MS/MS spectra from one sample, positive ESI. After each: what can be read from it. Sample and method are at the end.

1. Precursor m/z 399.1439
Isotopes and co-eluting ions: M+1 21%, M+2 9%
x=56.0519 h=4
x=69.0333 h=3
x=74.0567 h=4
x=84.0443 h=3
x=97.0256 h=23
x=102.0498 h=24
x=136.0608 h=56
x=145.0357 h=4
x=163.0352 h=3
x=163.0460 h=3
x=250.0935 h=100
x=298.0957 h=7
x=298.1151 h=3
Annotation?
[M]+ of S-adenosyl-L-methionine (C15H23N6O5S); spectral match. C[S+](CCC(N)C(=O)O)CC1OC(n2cnc3c(N)ncnc32)C(O)C1O. (Nucleosides, nucleotides, and analogues > 5-deoxyribonucleosides). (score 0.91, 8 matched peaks). RT = 7.8 min.
Peak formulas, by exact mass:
250.0935 C10H12N5O3+ (*CC1OC(n2cnc3c(N)ncnc32)C(O)C1O)

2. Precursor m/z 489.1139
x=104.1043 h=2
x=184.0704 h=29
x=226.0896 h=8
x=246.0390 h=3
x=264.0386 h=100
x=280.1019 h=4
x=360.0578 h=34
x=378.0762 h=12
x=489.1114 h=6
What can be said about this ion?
Neutral formula C14H26N4O11P2 ([M+H]+); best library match Citicoline, SMILES C[N+](C)(C)CCOP(=O)([O-])OP(=O)(O)OCC1OC(n2ccc(N)nc2=O)C(O)C1O. Belongs to Pyrimidine nucleotides. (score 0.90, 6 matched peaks). RT = 7.4 min.
Peak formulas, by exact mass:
489.1114 C14H27N4O11P2+ (precursor)
184.0704 C7H10N3O3+

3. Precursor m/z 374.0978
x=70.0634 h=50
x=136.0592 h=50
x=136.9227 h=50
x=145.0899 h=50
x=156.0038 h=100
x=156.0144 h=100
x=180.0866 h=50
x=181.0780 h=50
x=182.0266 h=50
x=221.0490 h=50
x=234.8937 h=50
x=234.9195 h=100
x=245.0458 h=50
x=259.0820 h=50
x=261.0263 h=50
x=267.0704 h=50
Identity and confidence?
Likely formula C12H21N3O7S ([M+Na]+, ion C12H21N3NaO7S+). Likely class: Carboxylic acids and derivatives. Another ion of the same compound would help confirm this. RT = 8.0 min.
Peak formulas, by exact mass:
221.0490 C8H13O5S+
182.0266 C8H8NO2S+
180.0866 C6H14NO5+
156.0144 C2H6NO7+
136.0592 C4H10NO4+

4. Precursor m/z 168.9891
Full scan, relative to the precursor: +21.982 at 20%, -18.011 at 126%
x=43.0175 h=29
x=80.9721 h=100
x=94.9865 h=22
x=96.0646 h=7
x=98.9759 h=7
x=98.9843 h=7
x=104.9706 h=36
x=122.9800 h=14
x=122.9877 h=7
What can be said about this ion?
Likely formula C3H5O6P ([M+H]+, ion C3H6O6P+). RT = 7.8 min.
Peak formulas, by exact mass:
98.9843 H4O4P+
80.9721 H2O3P+
43.0175 C2H3O+
Chance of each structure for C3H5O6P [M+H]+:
0.26 Phosphoenolpyruvate, C=C(OP(=O)(O)O)C(=O)O
0.15 Phosphonopyruvate, O=C(O)C(=O)CP(=O)(O)O
0.03 [(2R)-2-carboxy-2-hydroxyethoxy]-oxido-oxophosphanium, O=C(O)C(O)COP(=O)=O
0.56 something else

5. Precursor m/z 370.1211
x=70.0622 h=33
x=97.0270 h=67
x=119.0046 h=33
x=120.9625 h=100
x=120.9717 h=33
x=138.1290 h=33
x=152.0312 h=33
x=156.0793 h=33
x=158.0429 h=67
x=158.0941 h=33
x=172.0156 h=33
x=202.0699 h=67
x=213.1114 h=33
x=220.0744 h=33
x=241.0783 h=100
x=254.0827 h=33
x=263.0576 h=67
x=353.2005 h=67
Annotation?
Level 4: C16H20FN3O4S | [M+H]+. RT = 7.8 min.
Peak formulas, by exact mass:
158.0429 C7H9FNS+
138.1290 C9H16N+

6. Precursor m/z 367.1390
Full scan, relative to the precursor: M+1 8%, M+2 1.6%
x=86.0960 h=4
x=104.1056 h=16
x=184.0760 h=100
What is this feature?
Composition C10H29N2O8P2+; not identified further. Another ion of the same compound would help confirm this. RT = 8.3 min.
Peak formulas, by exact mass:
104.1056 C5H14NO+

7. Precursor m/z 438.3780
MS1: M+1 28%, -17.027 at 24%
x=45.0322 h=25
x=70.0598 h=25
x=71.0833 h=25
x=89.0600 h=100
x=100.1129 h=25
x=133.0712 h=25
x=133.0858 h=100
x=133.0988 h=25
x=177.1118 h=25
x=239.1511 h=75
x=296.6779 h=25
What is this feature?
Composition C23H52NO6+; not identified further. Likely class: Organooxygen compounds. RT = 9.7 min.
Peak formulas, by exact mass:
45.0322 C2H5O+

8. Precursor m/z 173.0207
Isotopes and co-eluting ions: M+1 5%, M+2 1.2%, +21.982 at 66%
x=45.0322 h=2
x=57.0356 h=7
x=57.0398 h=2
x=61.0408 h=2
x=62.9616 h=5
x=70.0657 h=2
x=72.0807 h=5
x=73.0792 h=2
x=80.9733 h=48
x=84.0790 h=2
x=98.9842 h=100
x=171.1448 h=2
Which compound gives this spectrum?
Likely formula C3H9O6P ([M+H]+, ion C3H10O6P+). RT = 7.5 min.
Peak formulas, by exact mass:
98.9842 H4O4P+
80.9733 H2O3P+
Chance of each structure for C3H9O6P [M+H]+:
0.26 Glycerol 3-phosphate, O=P(O)(O)OCC(O)CO
0.09 Glycerol 2-phosphate, O=P(O)(O)OC(CO)CO
0.65 something else

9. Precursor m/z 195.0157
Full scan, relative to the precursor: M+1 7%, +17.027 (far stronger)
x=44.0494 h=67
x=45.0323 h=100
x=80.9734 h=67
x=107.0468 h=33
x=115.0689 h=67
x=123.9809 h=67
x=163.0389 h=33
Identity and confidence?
Composition C4H8N2O5P+; not identified further. Another ion of the same compound would help confirm this. RT = 7.5 min.
Peak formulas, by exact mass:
123.9809 CH3NO4P+
80.9734 H2O3P+
45.0323 C2H5O+
44.0494 C2H6N+

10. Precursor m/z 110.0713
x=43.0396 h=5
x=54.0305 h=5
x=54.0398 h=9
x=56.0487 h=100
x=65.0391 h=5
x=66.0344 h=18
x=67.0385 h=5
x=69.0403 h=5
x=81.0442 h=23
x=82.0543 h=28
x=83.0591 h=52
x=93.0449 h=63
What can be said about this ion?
Composition C5H8N3+; not identified further. Possibly formed in the source. RT = 7.4 min.
Peak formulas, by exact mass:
93.0449 C5H5N2+
83.0591 C4H7N2+
81.0442 C4H5N2+
66.0344 C4H4N+
56.0487 C3H6N+

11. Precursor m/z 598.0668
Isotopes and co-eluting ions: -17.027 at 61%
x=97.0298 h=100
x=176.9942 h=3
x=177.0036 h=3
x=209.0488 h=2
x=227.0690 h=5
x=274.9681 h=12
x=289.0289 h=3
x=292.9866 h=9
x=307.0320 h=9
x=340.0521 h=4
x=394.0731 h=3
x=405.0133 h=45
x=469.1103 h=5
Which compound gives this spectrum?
Likely formula C15H22N2O18P2 ([M+NH4]+, ion C15H26N3O18P2+). Likely class: Pyrimidine nucleotides. RT = 8.0 min.
Peak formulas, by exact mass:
97.0298 C5H5O2+
Chance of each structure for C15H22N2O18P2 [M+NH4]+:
0.30 Uridine 5'-diphosphoglucuronic acid, O=C(O)C1OC(OP(=O)(O)OP(=O)(O)OCC2OC(n3ccc(=O)[nH]c3=O)C(O)C2O)C(O)C(O)C1O
0.07 O=CC(O)C(O)C(O)C(O)C(=O)OP(=O)(OCC1OC(n2ccc(=O)[nH]c2=O)C(O)C1O)OP(=O)(O)O
0.06 O=C(O)C1OC(OC2C(COP(=O)(O)OP(=O)(O)O)OC(n3ccc(=O)[nH]c3=O)C2O)C(O)C(O)C1O
0.05 O=C(O)C1OC(O)C(OP(=O)(O)OP(=O)(O)OCC2OC(n3ccc(=O)[nH]c3=O)C(O)C2O)C(O)C1O
0.52 something else

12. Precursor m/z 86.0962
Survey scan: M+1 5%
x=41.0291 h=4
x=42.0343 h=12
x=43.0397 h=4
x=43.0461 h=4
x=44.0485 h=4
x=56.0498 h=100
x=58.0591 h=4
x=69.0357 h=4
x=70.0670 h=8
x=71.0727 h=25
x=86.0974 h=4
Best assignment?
Composition C5H12N+; not identified further. Possibly formed in the source. RT = 8.2 min.
Peak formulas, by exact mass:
86.0974 C5H12N+ (precursor)
56.0498 C3H6N+
44.0485 C2H6N+
42.0343 C2H4N+

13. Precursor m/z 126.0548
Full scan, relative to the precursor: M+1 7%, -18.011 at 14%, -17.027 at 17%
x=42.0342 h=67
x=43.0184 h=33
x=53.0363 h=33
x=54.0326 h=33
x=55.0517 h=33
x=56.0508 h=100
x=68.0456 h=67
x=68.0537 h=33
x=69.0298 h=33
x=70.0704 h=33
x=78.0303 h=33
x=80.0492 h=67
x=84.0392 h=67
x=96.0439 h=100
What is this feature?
Composition C6H8NO2+; not identified further. RT = 7.4 min.
Peak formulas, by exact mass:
96.0439 C5H6NO+
80.0492 C5H6N+
56.0508 C3H6N+
54.0326 C3H4N+
43.0184 C2H3O+
42.0342 C2H4N+

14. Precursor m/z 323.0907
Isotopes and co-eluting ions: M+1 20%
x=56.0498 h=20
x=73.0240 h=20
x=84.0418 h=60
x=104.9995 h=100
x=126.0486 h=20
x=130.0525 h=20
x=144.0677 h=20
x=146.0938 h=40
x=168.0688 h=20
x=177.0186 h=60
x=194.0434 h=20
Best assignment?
Likely formula C11H18N2O7S ([M+H]+, ion C11H19N2O7S+). Likely class: Carboxylic acids and derivatives. RT = 7.7 min.
Peak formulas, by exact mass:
194.0434 C9H8NO4+
177.0186 C9H5O4+
168.0688 C5H14NO3S+
104.9995 C3H5O2S+
56.0498 C3H6N+
Chance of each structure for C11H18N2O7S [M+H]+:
0.21 NC(CCC(=O)NC(CSCCC(=O)O)C(=O)O)C(=O)O (in silico)
0.79 something else

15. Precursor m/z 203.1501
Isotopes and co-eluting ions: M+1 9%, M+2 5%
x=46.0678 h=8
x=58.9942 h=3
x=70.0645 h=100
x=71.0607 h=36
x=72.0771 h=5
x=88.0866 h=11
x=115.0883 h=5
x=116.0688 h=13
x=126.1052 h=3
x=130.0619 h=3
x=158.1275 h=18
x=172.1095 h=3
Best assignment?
Likely formula C8H18N4O2 ([M+H]+, ion C8H19N4O2+). Likely class: Carboxylic acids and derivatives. RT = 7.5 min.
Peak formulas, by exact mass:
158.1275 C7H16N3O+
88.0866 C3H10N3+
71.0607 C3H7N2+
70.0645 C4H8N+

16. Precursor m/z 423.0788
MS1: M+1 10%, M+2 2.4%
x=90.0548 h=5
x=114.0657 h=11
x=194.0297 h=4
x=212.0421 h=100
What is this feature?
Composition C8H21N6O10P2+; not identified further. Likely class: Carboxylic acids and derivatives. RT = 7.6 min.
Peak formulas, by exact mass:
114.0657 C4H8N3O+
90.0548 C3H8NO2+

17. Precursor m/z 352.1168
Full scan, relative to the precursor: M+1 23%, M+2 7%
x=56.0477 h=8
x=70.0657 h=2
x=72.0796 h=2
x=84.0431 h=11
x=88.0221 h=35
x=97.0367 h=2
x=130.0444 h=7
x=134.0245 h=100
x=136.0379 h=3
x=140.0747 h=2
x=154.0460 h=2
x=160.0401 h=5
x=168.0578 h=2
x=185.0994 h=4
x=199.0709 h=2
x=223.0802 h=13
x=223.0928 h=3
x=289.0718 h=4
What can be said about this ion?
Likely formula C12H21N3O7S ([M+H]+, ion C12H22N3O7S+). Likely class: Carboxylic acids and derivatives. RT = 8.0 min.
Peak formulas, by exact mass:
223.0802 C8H15O7+
185.0994 C10H17OS+
160.0401 C9H6NO2+
134.0245 C7H4NO2+
88.0221 C3H6NS+
84.0431 C4H6NO+
Chance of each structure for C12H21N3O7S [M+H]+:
0.09 NC(CCC(=O)NC(CCSCC(N)C(=O)O)C(=O)O)C(=O)O (in silico)
0.05 NC(CCSCC(NC(=O)CCC(N)C(=O)O)C(=O)O)C(=O)O (in silico)
0.86 something else

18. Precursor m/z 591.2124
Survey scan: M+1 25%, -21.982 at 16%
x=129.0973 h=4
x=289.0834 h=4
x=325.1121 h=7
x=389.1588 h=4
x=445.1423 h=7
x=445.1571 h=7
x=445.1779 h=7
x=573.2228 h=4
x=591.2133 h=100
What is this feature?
Likely formula C11H16N4O5 ([2M+Na]+, ion C22H32N8NaO10+). Likely class: Carboxylic acids and derivatives. Another ion of the same compound would help confirm this. RT = 7.4 min

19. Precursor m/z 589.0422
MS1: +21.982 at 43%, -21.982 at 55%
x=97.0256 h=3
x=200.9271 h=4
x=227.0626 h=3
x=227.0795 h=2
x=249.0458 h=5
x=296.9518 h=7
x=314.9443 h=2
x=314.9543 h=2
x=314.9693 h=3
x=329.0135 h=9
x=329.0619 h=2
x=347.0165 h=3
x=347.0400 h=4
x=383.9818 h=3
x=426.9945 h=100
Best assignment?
C15H24N2O17P2, seen as [M+Na]+. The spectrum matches Uridine diphosphate glucose, O=c1ccn(C2OC(COP(=O)(O)OP(=O)(O)OC3OC(CO)C(O)C(O)C3O)C(O)C2O)c(=O)[nH]1 (MSI level 2). Stereochemistry is not determined. Class: Nucleosides, nucleotides, and analogues / Pyrimidine nucleotides. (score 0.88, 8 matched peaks). RT = 7.5 min

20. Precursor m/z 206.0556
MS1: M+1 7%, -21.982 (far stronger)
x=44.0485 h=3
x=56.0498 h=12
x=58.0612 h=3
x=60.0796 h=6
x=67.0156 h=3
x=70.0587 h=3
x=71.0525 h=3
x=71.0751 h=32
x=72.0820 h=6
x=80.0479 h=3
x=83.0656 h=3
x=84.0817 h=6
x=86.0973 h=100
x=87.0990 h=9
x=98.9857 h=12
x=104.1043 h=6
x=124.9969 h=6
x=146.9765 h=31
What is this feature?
Composition C5H14NNaO4P+; not identified further. Another ion of the same compound would help confirm this. RT = 8.3 min.
Peak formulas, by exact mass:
98.9857 H4O4P+
86.0973 C5H12N+
84.0817 C5H10N+
72.0820 C4H10N+
60.0796 C3H10N+
56.0498 C3H6N+

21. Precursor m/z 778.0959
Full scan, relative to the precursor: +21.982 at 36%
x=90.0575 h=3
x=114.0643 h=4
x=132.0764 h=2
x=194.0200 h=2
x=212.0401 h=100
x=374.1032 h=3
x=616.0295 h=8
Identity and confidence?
Unknown. RT = 7.6 min

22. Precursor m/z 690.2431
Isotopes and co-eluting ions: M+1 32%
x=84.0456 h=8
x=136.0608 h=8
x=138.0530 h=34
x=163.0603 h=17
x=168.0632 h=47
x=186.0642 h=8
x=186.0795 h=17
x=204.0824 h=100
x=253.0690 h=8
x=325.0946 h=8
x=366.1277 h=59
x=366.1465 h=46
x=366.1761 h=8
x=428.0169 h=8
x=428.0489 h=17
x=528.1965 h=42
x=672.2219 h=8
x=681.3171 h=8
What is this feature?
Composition C26H44NO20+; not identified further. Likely class: Organooxygen compounds. RT = 7.9 min.
Peak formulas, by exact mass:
528.1965 C20H34NO15+
428.0489 C9H18NO18+
428.0169 C8H14NO19+
366.1761 C15H28NO9+
366.1465 C25H20NO2+
253.0690 C12H13O6+
204.0824 C15H10N+
163.0603 C6H11O5+
136.0608 C4H10NO4+
84.0456 C4H6NO+

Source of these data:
Sample origin: Homo sapiens
Acquired on: ABI Sciex 6600 TripleTOF
Strain: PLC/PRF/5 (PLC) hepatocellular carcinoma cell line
Material: Cultured cells
Genotype: circLARP2 knockout
Sample: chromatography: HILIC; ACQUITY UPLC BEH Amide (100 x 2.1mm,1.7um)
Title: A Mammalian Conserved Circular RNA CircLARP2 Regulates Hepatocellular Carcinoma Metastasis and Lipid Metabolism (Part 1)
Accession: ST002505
